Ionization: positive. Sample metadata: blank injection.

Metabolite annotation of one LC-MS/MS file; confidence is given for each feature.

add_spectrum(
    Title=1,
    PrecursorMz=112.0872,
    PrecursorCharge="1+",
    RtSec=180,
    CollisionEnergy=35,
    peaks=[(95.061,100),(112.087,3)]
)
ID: The ion is C5H10N3+. Another ion of the same compound would help confirm this.
Peak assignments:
m/z 95.061 C5H7N2+ (loss of NH3)
m/z 112.087 C5H10N3+ precursor

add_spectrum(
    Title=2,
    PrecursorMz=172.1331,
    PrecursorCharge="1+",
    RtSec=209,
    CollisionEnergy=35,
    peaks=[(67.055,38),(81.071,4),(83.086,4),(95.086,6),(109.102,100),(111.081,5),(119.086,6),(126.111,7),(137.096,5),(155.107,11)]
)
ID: The ion is C9H18NO2+.
Peak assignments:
m/z 67.055 C5H7+ (loss of C4H11NO2)
m/z 81.071 C6H9+ (loss of C3H9NO2)
m/z 83.086 C6H11+ (loss of C3H7NO2)
m/z 95.086 C7H11+ (loss of C2H7NO2)
m/z 109.102 C8H13+ (loss of CH5NO2)
m/z 111.081 C7H11O+ (loss of C2H7NO)
m/z 119.086 C9H11+ (loss of 2 H2O + NH3)
m/z 137.096 C9H13O+ (loss of H2O + NH3)
m/z 155.107 C9H15O2+ (loss of NH3)

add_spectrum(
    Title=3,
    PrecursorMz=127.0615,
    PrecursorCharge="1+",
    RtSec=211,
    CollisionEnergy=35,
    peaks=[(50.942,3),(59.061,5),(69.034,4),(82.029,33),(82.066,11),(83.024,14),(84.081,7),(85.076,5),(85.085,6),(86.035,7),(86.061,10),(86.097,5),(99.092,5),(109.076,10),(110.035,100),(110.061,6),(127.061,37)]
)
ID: Ion C4H7N4O+, likely [M+H]+ of C4H6N4O; structure open.
Peak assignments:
m/z 59.061 C2H7N2+ (loss of C2N2O)
m/z 83.024 C3H3N2O+ (loss of CH4N2)
m/z 110.035 C4H4N3O+ (loss of NH3)
m/z 127.061 C4H7N4O+ precursor
Possible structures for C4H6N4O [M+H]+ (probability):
5-Aminoimidazole-4-carboxamide, NC(=O)c1nc[nH]c1N 0.18
not listed 0.82
